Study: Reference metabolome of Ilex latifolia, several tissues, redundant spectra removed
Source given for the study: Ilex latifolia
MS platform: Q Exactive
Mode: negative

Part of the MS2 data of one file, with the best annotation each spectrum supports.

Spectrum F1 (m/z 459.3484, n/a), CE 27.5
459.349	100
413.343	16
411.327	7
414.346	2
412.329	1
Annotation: Tentative composition C29H47O4-.
Assigned peaks: 411.327 C28H43O2- | 413.343 C28H45O2- | 459.349 C29H47O4- precursor

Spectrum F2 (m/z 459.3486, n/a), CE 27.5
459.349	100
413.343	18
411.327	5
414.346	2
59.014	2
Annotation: Tentative composition C29H47O4-.
Assigned peaks: 59.014 C2H3O2- | 411.327 C28H43O2- | 413.343 C28H45O2- | 459.349 C29H47O4- precursor

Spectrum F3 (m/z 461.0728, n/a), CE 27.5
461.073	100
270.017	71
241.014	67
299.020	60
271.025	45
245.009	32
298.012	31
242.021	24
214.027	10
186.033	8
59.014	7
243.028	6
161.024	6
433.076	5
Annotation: C21H17O12-; most likely C21H18O12 as [M-H]-. No structure assigned.
Assigned peaks: 59.014 C2H3O2- | 161.024 C9H5O3- | 186.033 C11H6O3-• | 461.073 C21H17O12- precursor

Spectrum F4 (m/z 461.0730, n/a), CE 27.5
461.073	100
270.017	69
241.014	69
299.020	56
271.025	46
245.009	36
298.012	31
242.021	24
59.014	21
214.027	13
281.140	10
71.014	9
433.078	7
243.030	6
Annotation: C21H17O12-; most likely C21H18O12 as [M-H]-. No structure assigned.
Assigned peaks: 59.014 C2H3O2- | 71.014 C3H3O2- | 243.030 C13H7O5- | 433.078 C20H17O11- | 461.073 C21H17O12- precursor

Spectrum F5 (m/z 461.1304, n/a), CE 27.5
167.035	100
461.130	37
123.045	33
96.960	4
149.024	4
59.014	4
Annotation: Ion formula C19H25O13-; adduct and structure open. Class: Organooxygen compounds.
Assigned peaks: 59.014 C2H3O2- | 123.045 C7H7O2- | 149.024 C8H5O3- | 167.035 C8H7O4- | 461.130 C19H25O13- precursor

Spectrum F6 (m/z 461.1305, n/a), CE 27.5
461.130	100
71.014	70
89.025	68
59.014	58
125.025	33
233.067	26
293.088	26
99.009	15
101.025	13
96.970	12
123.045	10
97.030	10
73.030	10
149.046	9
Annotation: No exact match. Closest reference: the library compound, Cc1occc(=O)c1OC1OC(COC2OCC(O)(CO)C2O)C(O)C(O)C1O ([M-H]- 419.1195), shifted by +42.0106 (+C2H2O). Likely C19H26O13, observed as [M-H]-. Suggests an acetyl group added. The formula is firmer than the structure.
Assigned peaks: 59.014 C2H3O2- | 71.014 C3H3O2- | 73.030 C3H5O2- | 89.025 C3H5O3- | 97.030 C5H5O2- | 99.009 C4H3O3- | 101.025 C4H5O3- | 123.045 C7H7O2- | 125.025 C6H5O3- | 149.046 C5H9O5- | 233.067 C9H13O7- | 293.088 C11H17O9- | 461.130 C19H25O13- precursor

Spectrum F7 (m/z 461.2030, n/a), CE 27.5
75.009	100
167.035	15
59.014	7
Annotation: Ion formula C21H33O11-; adduct and structure open.
Assigned peaks: 59.014 C2H3O2- | 75.009 C2H3O3- | 167.035 C8H7O4-

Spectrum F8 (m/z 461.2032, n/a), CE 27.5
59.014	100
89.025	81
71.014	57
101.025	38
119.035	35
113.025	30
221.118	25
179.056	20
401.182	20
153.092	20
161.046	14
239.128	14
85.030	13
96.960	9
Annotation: Ion formula C21H33O11-; adduct and structure open.
Assigned peaks: 59.014 C2H3O2- | 71.014 C3H3O2- | 85.030 C4H5O2- | 89.025 C3H5O3- | 101.025 C4H5O3- | 113.025 C5H5O3- | 119.035 C4H7O4- | 153.092 C9H13O2- | 161.046 C6H9O5- | 179.056 C6H11O6- | 221.118 C13H17O3- | 401.182 C19H29O9-
